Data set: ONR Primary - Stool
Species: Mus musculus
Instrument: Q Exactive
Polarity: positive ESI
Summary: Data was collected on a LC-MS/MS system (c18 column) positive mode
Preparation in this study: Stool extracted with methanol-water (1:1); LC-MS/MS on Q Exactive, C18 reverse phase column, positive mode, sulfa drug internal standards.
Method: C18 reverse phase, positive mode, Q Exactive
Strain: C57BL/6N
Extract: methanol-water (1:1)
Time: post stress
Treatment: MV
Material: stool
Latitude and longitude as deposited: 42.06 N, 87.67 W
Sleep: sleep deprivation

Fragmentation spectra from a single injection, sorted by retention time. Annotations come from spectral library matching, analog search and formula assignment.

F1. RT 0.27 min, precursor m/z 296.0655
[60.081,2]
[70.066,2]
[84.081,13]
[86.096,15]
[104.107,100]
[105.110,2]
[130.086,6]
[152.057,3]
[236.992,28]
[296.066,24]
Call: Glycero-3-phosphocholine, C[N+](C)(C)CCOP(=O)([O-])OCC(O)CO; C8H20NO6P, [M+K]+. No standard was run. Confidence 0.95.
Possible structures for C8H20NO6P [M+K]+ (probability): Glycero-3-phosphocholine, C[N+](C)(C)CCOP(=O)([O-])OCC(O)CO, p=0.95; other, p=0.05
Fragment ions: 84.081: C5H10N+; 86.096: C5H12N+; 104.107: C5H14NO+ choline; 130.086: C6H12NO2+; 236.992: C5H11KO6P+ loss of C3H9N; 296.066: C8H20KNO6P+ (precursor)

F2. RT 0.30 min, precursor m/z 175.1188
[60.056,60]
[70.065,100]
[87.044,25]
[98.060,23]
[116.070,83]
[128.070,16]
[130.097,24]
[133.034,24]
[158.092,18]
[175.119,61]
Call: [M+H]+ of C6H14N4O2. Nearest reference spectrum Arginine, N=C(N)NCCCC(N)C(=O)O; the fit is partial, so an isomer is as likely.
Fragment ions: 70.065: C4H8N+; 98.060: C5H8NO+ loss of CH7N3O; 116.070: C5H10NO2+ loss of CH5N3; 130.097: C5H12N3O+ loss of CH3NO; 158.092: C6H12N3O2+ loss of NH3; 175.119: C6H15N4O2+ (precursor)

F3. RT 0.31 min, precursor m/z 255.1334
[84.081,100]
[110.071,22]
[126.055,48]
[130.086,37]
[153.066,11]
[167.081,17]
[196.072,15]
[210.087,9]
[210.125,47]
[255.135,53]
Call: Likely formula C12H18N2O4 ([M+H]+, ion C12H19N2O4+). Confidence 0.74.
Possible structures for C12H18N2O4 [M+H]+ (probability): Pyridosine, Cc1cc(=O)c(O)cn1CCCCC(N)C(=O)O, p=0.17; Furosine, NC(CCCCNCC(=O)c1ccco1)C(=O)O, p=0.06; other, p=0.77
Fragment ions: 84.081: C5H10N+; 126.055: C6H8NO2+; 130.086: C6H12NO2+; 153.066: C7H9N2O2+; 167.081: C8H11N2O2+ loss of C4H8O2; 255.135: C12H19N2O4+ (precursor)

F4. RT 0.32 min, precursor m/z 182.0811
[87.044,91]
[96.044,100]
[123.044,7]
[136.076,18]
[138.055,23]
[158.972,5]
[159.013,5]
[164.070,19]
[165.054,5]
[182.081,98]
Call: The ion is C9H12NO3+. Confidence 1.00.
Possible structures for C9H11NO3 [M+H]+ (probability): 4-(4-oxo-1-pyridinyl)butanoic acid, O=C(O)CCCn1ccc(=O)cc1, p=0.06; 4-(2-oxo-1-pyridinyl)butanoic acid, O=C(O)CCCn1ccccc1=O, p=0.04; O=C([O-])CCC[n+]1cccc(O)c1 (in silico), p=0.04; other, p=0.86
Fragment ions: 87.044: C4H7O2+ loss of C5H5NO; 96.044: C5H6NO+ loss of C4H6O2; 123.044: C7H7O2+ loss of C2H5NO; 136.076: C8H10NO+ loss of CH2O2; 138.055: C7H8NO2+ loss of C2H4O; 164.070: C9H10NO2+ loss of H2O; 165.054: C9H9O3+ loss of NH3; 182.081: C9H12NO3+ (precursor)

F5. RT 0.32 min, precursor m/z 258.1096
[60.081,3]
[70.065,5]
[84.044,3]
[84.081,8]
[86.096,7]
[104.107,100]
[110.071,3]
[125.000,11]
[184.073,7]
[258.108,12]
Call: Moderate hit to Glycero-3-phosphocholine, C[N+](C)(C)CCOP(=O)(O)OCC(O)CO; C8H21NO6P as [M]+. The formula is firmer than the structure.
Fragment ions: 60.081: C3H10N+; 86.096: C5H12N+; 104.107: C5H14NO+; 125.000: C2H6O4P+; 184.073: C5H15NO4P+ loss of C3H6O2; 258.108: C8H21NO6P+ (precursor)

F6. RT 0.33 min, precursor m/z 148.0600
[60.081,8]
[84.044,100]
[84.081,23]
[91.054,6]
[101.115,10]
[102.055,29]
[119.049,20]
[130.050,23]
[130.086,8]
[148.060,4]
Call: glutamic acid, NC(CCC(=O)O)C(=O)O; C5H9NO4, [M+H]+. No standard was run. Confidence 0.94.
Possible structures for C5H9NO4 [M+H]+ (probability): glutamic acid, NC(CCC(=O)O)C(=O)O, p=0.94; other, p=0.06
Fragment ions: 60.081: C3H10N+ loss of C2O4; 84.044: C4H6NO+ loss of CH2O2 + H2O; 102.055: C4H8NO2+ loss of CH2O2; 130.050: C5H8NO3+ loss of H2O; 148.060: C5H10NO4+ (precursor)

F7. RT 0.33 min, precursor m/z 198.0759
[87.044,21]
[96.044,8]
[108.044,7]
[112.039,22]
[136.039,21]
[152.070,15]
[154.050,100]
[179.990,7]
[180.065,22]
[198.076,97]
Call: The ion is C9H12NO4+. Confidence 0.99.
Fragment ions: 87.044: C4H7O2+; 96.044: C5H6NO+; 108.044: C6H6NO+ loss of C3H6O3; 112.039: C5H6NO2+ loss of C4H6O2; 136.039: C7H6NO2+ loss of C2H6O2; 152.070: C8H10NO2+ loss of CH2O2; 154.050: C7H8NO3+ loss of C2H4O; 180.065: C9H10NO3+ loss of H2O; 198.076: C9H12NO4+ (precursor)

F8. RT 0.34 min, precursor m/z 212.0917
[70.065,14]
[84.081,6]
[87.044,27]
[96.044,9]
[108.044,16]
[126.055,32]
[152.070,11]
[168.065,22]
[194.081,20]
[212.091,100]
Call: Likely formula C10H13NO4 ([M+H]+, ion C10H14NO4+). Confidence 0.81.
Possible structures for C10H13NO4 [M+H]+ (probability): 4-[2-formyl-5-(hydroxymethyl)pyrrol-1-yl]butanoic acid, O=Cc1ccc(CO)n1CCCC(=O)O, p=0.14; other, p=0.86
Fragment ions: 70.065: C4H8N+; 84.081: C5H10N+; 87.044: C4H7O2+; 96.044: C5H6NO+; 108.044: C6H6NO+; 126.055: C6H8NO2+ loss of C4H6O2; 152.070: C8H10NO2+ loss of C2H4O2; 168.065: C8H10NO3+ loss of C2H4O; 194.081: C10H12NO3+ loss of H2O; 212.091: C10H14NO4+ (precursor)

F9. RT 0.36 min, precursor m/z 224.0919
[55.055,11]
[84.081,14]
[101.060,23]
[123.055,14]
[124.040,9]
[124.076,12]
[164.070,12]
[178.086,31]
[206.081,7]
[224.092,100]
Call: The ion is C11H14NO4+. Confidence 0.97.
Fragment ions: 55.055: C4H7+; 84.081: C5H10N+; 101.060: C5H9O2+; 124.040: C6H6NO2+; 124.076: C7H10NO+; 164.070: C9H10NO2+ loss of C2H4O2; 178.086: C10H12NO2+ loss of CH2O2; 206.081: C11H12NO3+ loss of H2O; 224.092: C11H14NO4+ (precursor)

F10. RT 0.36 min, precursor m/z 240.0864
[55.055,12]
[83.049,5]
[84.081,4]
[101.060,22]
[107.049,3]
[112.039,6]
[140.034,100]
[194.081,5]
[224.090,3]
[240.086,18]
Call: Likely formula C11H13NO5 ([M+H]+, ion C11H14NO5+). Confidence 0.93.
Fragment ions: 55.055: C4H7+; 83.049: C5H7O+; 101.060: C5H9O2+; 112.039: C5H6NO2+; 140.034: C6H6NO3+; 194.081: C10H12NO3+ loss of CH2O2; 240.086: C11H14NO5+ (precursor)

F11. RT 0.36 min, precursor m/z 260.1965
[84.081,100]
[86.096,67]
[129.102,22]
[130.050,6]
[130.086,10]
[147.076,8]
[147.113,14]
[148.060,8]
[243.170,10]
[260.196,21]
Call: [M+H]+ of C12H25N3O3: H-Lys-Leu-OH, CC(C)CC(NC(=O)C(N)CCCCN)C(=O)O, or an isomer much like it. Confidence 0.91.
Possible structures for C12H25N3O3 [M+H]+ (probability): H-Lys-Leu-OH, CC(C)CC(NC(=O)C(N)CCCCN)C(=O)O, p=0.40; Lysyl-Isoleucine, CCC(C)C(NC(=O)C(N)CCCCN)C(=O)O, p=0.04; other, p=0.56
Fragment ions: 84.081: C5H10N+; 86.096: C5H12N+; 129.102: C6H13N2O+; 130.050: C5H8NO3+; 130.086: C6H12NO2+; 147.076: C5H11N2O3+; 147.113: C6H15N2O2+; 243.170: C12H23N2O3+ loss of NH3; 260.196: C12H26N3O3+ (precursor)

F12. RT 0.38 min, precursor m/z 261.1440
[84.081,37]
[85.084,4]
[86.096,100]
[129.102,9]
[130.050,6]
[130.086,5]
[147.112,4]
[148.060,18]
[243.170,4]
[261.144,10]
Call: Leu-Glu, C11H20N2O5, [M+H]+, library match (level 2). SMILES CC(C)CC(N)C(=O)NC(CCC(=O)O)C(=O)O Regioisomers cannot be ruled out by MS2.
Fragment ions: 84.081: C5H10N+; 86.096: C5H12N+; 129.102: C6H13N2O+; 130.050: C5H8NO3+; 130.086: C6H12NO2+; 147.112: C6H15N2O2+; 148.060: C5H10NO4+; 261.144: C11H21N2O5+ (precursor)

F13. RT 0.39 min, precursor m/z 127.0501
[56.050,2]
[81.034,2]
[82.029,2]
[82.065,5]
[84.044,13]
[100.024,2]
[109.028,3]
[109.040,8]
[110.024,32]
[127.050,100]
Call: Level 3: C5H6N2O2 | [M+H]+ | Thymine or isomer | Cc1cnc(O)nc1O.
Fragment ions: 56.050: C3H6N+ loss of C2HNO2; 82.029: C4H4NO+ loss of CH3NO; 84.044: C4H6NO+ loss of HNCO; 109.040: C5H5N2O+ loss of H2O; 110.024: C5H4NO2+ loss of NH3; 127.050: C5H7N2O2+ (precursor)

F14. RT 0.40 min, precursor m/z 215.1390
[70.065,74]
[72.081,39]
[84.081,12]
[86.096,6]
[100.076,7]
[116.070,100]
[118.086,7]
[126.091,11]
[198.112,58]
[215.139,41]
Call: Likely formula C10H18N2O3 ([M+H]+, ion C10H19N2O3+). Confidence 0.98.
Possible structures for C10H18N2O3 [M+H]+ (probability): 1-(5-aminopentanoyl)pyrrolidine-2-carboxylic acid, NCCCCC(=O)N1CCCC1C(=O)O (in silico), p=0.19; other, p=0.81
Fragment ions: 70.065: C4H8N+; 72.081: C4H10N+; 84.081: C5H10N+; 86.096: C5H12N+; 100.076: C5H10NO+; 116.070: C5H10NO2+ loss of C5H9NO; 118.086: C5H12NO2+ loss of C5H7NO; 126.091: C7H12NO+ loss of C3H7NO2; 198.112: C10H16NO3+ loss of NH3; 215.139: C10H19N2O3+ (precursor)

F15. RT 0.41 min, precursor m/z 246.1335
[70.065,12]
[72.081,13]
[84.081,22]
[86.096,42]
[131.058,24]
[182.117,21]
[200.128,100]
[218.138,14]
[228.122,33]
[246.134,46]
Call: The ion is C11H20NO5+. Confidence 1.00.
Fragment ions: 70.065: C4H8N+; 72.081: C4H10N+; 84.081: C5H10N+; 86.096: C5H12N+; 182.117: C10H16NO2+ loss of CH2O2 + H2O; 200.128: C10H18NO3+ loss of CH2O2; 218.138: C10H20NO4+ loss of CO; 228.122: C11H18NO4+ loss of H2O; 246.134: C11H20NO5+ (precursor)

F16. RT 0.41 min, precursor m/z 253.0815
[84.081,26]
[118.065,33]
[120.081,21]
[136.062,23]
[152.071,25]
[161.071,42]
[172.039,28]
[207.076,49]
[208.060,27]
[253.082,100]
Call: Likely formula C11H12N2O5 ([M+H]+, ion C11H13N2O5+). Confidence 0.84.
Possible structures for C11H12N2O5 [M+H]+ (probability): 2-[(2-aminobenzoyl)amino]butanedioic acid, Nc1ccccc1C(=O)NC(CC(=O)O)C(=O)O, p=0.10; other, p=0.90
Fragment ions: 84.081: C5H10N+; 118.065: C8H8N+; 120.081: C8H10N+; 152.071: C8H10NO2+; 161.071: C9H9N2O+ loss of C2H4O4; 172.039: C10H6NO2+ loss of CH7NO3; 207.076: C10H11N2O3+ loss of CH2O2; 208.060: C10H10NO4+ loss of CH3NO; 253.082: C11H13N2O5+ (precursor)

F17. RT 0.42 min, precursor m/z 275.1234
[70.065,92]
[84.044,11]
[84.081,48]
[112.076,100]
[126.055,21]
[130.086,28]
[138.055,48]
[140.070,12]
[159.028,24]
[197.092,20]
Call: Likely formula C11H18N2O6 ([M+H]+, ion C11H19N2O6+). Likely class: Carboxylic acids and derivatives. Confidence 0.98.
Possible structures for C11H18N2O6 [M+H]+ (probability): CC(=O)NCCCC(NC(=O)CCC(=O)O)C(=O)O (in silico), p=0.09; CC(=O)NC(CCCNC(=O)CCC(=O)O)C(=O)O (in silico), p=0.06; other, p=0.85
Fragment ions: 70.065: C4H8N+; 84.044: C4H6NO+; 84.081: C5H10N+; 112.076: C6H10NO+; 126.055: C6H8NO2+; 130.086: C6H12NO2+; 138.055: C7H8NO2+; 140.070: C7H10NO2+; 159.028: C6H7O5+; 197.092: C9H13N2O3+ loss of C2H6O3

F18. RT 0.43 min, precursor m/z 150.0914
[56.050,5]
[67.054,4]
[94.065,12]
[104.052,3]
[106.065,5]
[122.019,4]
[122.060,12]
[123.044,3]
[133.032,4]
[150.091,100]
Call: The ion is C9H12NO+. Confidence 0.99.
Fragment ions: 56.050: C3H6N+ loss of C6H6O; 67.054: C5H7+ loss of C4H5NO; 94.065: C6H8N+ loss of C3H4O; 106.065: C7H8N+ loss of C2H4O; 122.060: C7H8NO+ loss of C2H4; 150.091: C9H12NO+ (precursor)

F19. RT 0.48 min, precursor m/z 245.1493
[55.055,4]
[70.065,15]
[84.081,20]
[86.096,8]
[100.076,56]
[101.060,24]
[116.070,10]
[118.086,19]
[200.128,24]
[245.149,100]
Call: The ion is C11H21N2O4+. Confidence 1.00.
Fragment ions: 55.055: C4H7+; 70.065: C4H8N+; 84.081: C5H10N+; 86.096: C5H12N+; 100.076: C5H10NO+; 101.060: C5H9O2+; 116.070: C5H10NO2+; 118.086: C5H12NO2+; 200.128: C10H18NO3+ loss of CH3NO; 245.149: C11H21N2O4+ (precursor)

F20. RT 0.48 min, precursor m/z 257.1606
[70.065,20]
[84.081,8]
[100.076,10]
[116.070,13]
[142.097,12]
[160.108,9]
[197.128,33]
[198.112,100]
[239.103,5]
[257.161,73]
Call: Likely formula C11H20N4O3 ([M+H]+, ion C11H21N4O3+). Confidence 0.96.
Possible structures for C11H20N4O3 [M+H]+ (probability): N=C(N)NCCCCC(=O)N1CCCC1C(=O)O (in silico), p=0.20; other, p=0.80
Fragment ions: 70.065: C4H8N+; 84.081: C5H10N+; 100.076: C5H10NO+; 116.070: C5H10NO2+; 142.097: C6H12N3O+; 160.108: C6H14N3O2+ loss of C5H7NO; 197.128: C10H17N2O2+ loss of CH4N2O; 198.112: C10H16NO3+ loss of CH5N3; 257.161: C11H21N4O3+ (precursor)

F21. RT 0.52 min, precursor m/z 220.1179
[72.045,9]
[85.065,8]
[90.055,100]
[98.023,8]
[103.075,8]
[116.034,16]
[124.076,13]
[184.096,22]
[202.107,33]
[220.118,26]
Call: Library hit: pantothenic acid; C9H17NO5; [M+H]+; CC(C)(CO)C(O)C(=O)NCCC(=O)O. A positional isomer or stereoisomer could give the same spectrum.
Fragment ions: 72.045: C3H6NO+; 85.065: C5H9O+; 90.055: C3H8NO2+; 98.023: C4H4NO2+; 103.075: C5H11O2+; 116.034: C4H6NO3+; 124.076: C7H10NO+ loss of C2H8O4; 184.096: C9H14NO3+ loss of 2 H2O; 202.107: C9H16NO4+ loss of H2O; 220.118: C9H18NO5+ (precursor)

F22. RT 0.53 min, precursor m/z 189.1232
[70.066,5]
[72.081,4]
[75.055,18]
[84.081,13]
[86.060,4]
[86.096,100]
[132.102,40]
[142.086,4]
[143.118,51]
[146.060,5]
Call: Likely formula C8H16N2O3 ([M+H]+, ion C8H17N2O3+). Confidence 0.95.
Possible structures for C8H16N2O3 [M+H]+ (probability): Gly-Ile, CCC(C)C(NC(=O)CN)C(=O)O, p=0.15; Gly-Leu, CC(C)CC(NC(=O)CN)C(=O)O, p=0.12; other, p=0.73
Fragment ions: 70.066: C4H8N+; 75.055: C2H7N2O+; 84.081: C5H10N+; 86.096: C5H12N+; 132.102: C6H14NO2+ loss of C2H3NO; 143.118: C7H15N2O+ loss of CH2O2

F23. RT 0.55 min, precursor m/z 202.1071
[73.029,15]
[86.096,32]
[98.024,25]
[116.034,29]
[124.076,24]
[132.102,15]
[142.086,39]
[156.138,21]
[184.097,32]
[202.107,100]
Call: The ion is C9H16NO4+. Likely class: Organooxygen compounds. Confidence 1.00.
Fragment ions: 73.029: C3H5O2+; 86.096: C5H12N+; 98.024: C4H4NO2+; 116.034: C4H6NO3+ loss of C5H10O; 124.076: C7H10NO+ loss of C2H6O3; 132.102: C6H14NO2+ loss of C3H2O2; 142.086: C7H12NO2+ loss of C2H4O2; 184.097: C9H14NO3+ loss of H2O; 202.107: C9H16NO4+ (precursor)

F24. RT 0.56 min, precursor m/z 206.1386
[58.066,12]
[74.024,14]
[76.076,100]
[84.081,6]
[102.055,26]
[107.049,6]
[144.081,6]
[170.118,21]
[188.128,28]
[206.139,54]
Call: Level 2: Dexpanthenol | C9H19NO4 | [M+H]+ | CC(C)(CO)C(O)C(=O)NCCCO Isomers are not excluded.
Fragment ions: 58.066: C3H8N+; 74.024: C2H4NO2+; 76.076: C3H10NO+; 102.055: C4H8NO2+; 170.118: C9H16NO2+ loss of 2 H2O; 188.128: C9H18NO3+ loss of H2O; 206.139: C9H20NO4+ (precursor)

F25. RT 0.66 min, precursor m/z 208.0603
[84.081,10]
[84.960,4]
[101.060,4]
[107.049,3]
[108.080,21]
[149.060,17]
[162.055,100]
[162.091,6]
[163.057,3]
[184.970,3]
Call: Likely formula C10H9NO4 ([M+H]+, ion C10H10NO4+). Confidence 0.91.
Fragment ions: 108.080: C7H10N+ loss of C3O4; 149.060: C9H9O2+ loss of CHNO2; 162.055: C9H8NO2+ loss of CH2O2

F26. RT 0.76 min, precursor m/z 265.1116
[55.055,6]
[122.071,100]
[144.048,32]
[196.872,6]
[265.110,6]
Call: The ion is C12H17N4OS+. Confidence 1.00.
Fragment ions: 55.055: C4H7+; 122.071: C6H8N3+; 144.048: C6H10NOS+; 265.110: C12H17N4OS+ (precursor)

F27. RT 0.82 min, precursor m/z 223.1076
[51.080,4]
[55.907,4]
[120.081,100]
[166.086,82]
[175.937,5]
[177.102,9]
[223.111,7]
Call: [M+H]+ of C11H14N2O3: Glycyl-phenylalanine, NCC(=O)NC(Cc1ccccc1)C(=O)O, or an isomer much like it. Confidence 0.93.
Possible structures for C11H14N2O3 [M+H]+ (probability): Glycyl-phenylalanine, NCC(=O)NC(Cc1ccccc1)C(=O)O, p=0.93; other, p=0.07
Fragment ions: 120.081: C8H10N+; 166.086: C9H12NO2+ loss of C2H3NO; 177.102: C10H13N2O+ loss of CH2O2

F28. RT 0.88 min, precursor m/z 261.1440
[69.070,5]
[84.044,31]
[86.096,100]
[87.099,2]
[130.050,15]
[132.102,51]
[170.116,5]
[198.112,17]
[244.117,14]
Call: Level 2: gamma-Glutamylleucine | C11H20N2O5 | [M+H]+ | CC(C)CC(NC(=O)CCC(N)C(=O)O)C(=O)O A positional isomer or stereoisomer could give the same spectrum.
Fragment ions: 84.044: C4H6NO+; 86.096: C5H12N+; 130.050: C5H8NO3+; 132.102: C6H14NO2+; 198.112: C10H16NO3+ loss of CH5NO2; 244.117: C11H18NO5+ loss of NH3

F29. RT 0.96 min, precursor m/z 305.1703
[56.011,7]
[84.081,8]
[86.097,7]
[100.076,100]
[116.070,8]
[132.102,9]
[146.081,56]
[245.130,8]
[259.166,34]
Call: Likely formula C13H24N2O6 ([M+H]+, ion C13H25N2O6+). Confidence 0.98.
Possible structures for C13H24N2O6 [M+H]+ (probability): CCC(C)C(NC(=O)C(NC(C)C(=O)O)C(C)O)C(=O)O (in silico), p=0.05; CCC(C)C(NC(=O)C(C)NC(C(=O)O)C(C)O)C(=O)O (in silico), p=0.05; other, p=0.90
Fragment ions: 84.081: C5H10N+; 86.097: C5H12N+; 100.076: C5H10NO+; 116.070: C5H10NO2+; 132.102: C6H14NO2+; 146.081: C6H12NO3+; 259.166: C12H23N2O4+ loss of CH2O2

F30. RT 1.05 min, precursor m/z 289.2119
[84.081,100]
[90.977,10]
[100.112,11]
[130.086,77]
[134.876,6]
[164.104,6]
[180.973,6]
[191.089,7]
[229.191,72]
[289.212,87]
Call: Likely formula C14H28N2O4 ([M+H]+, ion C14H29N2O4+). Confidence 0.95.
Fragment ions: 84.081: C5H10N+; 100.112: C6H14N+; 130.086: C6H12NO2+; 229.191: C12H25N2O2+ loss of C2H4O2; 289.212: C14H29N2O4+ (precursor)

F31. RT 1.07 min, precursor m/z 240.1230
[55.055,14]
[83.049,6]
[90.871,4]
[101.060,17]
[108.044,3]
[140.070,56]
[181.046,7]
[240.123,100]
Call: The ion is C12H18NO4+. Confidence 0.99.
Possible structures for C12H17NO4 [M+H]+ (probability): CCc1c(O)c(=O)ccn1CCCCC(=O)O (in silico), p=0.17; other, p=0.83
Fragment ions: 55.055: C4H7+; 83.049: C5H7O+; 101.060: C5H9O2+; 108.044: C6H6NO+; 140.070: C7H10NO2+; 240.123: C12H18NO4+ (precursor)

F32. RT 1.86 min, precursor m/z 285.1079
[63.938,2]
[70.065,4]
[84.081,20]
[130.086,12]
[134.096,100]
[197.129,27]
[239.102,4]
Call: Ion C12H17N2O6+; neutral C12H16N2O6, RDBE 6; structure open.
Fragment ions: 84.081: C5H10N+; 130.086: C6H12NO2+; 134.096: C9H12N+; 197.129: C10H17N2O2+ loss of C2O4; 239.102: C11H15N2O4+ loss of CH2O2

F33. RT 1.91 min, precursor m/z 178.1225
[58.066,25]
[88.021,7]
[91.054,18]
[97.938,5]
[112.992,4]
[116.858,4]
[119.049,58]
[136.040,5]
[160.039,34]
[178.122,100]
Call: The ion is C11H16NO+. Confidence 1.00.
Possible structures for C11H16NO [M]+ (probability): trimethyl(phenacyl)azanium, C[N+](C)(C)CC(=O)c1ccccc1, p=0.52; other, p=0.48
Fragment ions: 58.066: C3H8N+; 91.054: C7H7+ loss of C4H9NO; 119.049: C8H7O+ loss of C3H9N; 178.122: C11H16NO+ (precursor)

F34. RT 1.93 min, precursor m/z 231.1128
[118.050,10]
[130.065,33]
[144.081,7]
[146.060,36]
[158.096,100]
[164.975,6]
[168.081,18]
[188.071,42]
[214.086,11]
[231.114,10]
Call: Tetrahydroharman-3-carboxylic acid, C13H14N2O2, [M+H]+, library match (level 2). SMILES CC1NC(C(=O)O)Cc2c1[nH]c1ccccc21.
Fragment ions: 130.065: C9H8N+ indolylmethyl (quinolinium); 144.081: C10H10N+ loss of C3H5NO2; 146.060: C9H8NO+ loss of C4H7NO; 158.096: C11H12N+ loss of C2H3NO2; 168.081: C12H10N+ loss of CH5NO2; 188.071: C11H10NO2+ loss of C2H5N; 214.086: C13H12NO2+ loss of NH3; 231.114: C13H15N2O2+ (precursor)

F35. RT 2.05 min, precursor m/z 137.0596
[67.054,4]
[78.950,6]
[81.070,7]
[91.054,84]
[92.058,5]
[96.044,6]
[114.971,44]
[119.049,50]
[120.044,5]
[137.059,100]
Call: The ion is C8H9O2+. Confidence 1.00.
Fragment ions: 67.054: C5H7+ loss of C3H2O2; 81.070: C6H9+ loss of C2O2; 91.054: C7H7+ loss of CH2O2; 119.049: C8H7O+ loss of H2O; 137.059: C8H9O2+ (precursor)

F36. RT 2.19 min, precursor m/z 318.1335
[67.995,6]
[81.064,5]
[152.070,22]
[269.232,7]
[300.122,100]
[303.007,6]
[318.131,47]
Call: Ion formula probably C17H20NO5+. Confidence 0.72.
Possible structures for C17H19NO5 [M+H]+ (probability): CN1CCC23c4c5ccc(O)c4OC2C(=O)CC(O)C3(O)C1C5 (in silico), p=0.11; other, p=0.89
Fragment ions: 152.070: C8H10NO2+; 300.122: C17H18NO4+ loss of H2O; 318.131: C17H20NO5+ (precursor)

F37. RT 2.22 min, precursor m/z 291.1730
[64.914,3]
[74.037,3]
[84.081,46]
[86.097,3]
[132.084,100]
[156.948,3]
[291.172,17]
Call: Likely formula C13H26N2O3S ([M+H]+, ion C13H27N2O3S+). Confidence 1.00.
Fragment ions: 84.081: C5H10N+; 132.084: C6H14NS+; 291.172: C13H27N2O3S+ (precursor)

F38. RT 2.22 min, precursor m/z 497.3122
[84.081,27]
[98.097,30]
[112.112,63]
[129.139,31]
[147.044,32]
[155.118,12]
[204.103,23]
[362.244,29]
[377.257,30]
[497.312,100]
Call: Likely formula C28H40N4O4 ([M+H]+, ion C28H41N4O4+). Confidence 0.91.
Possible structures for C28H40N4O4 [M+H]+ (probability): O=C1CC(c2ccc(O)cc2)NCCCNCCCCN(C(=O)CCc2ccc(O)cc2)CCCN1 (in silico), p=0.20; other, p=0.80
Fragment ions: 84.081: C5H10N+; 98.097: C6H12N+; 112.112: C7H14N+; 129.139: C7H17N2+; 147.044: C9H7O2+; 155.118: C8H15N2O+; 362.244: C20H32N3O3+; 377.257: C25H33N2O+; 497.312: C28H41N4O4+ (precursor)
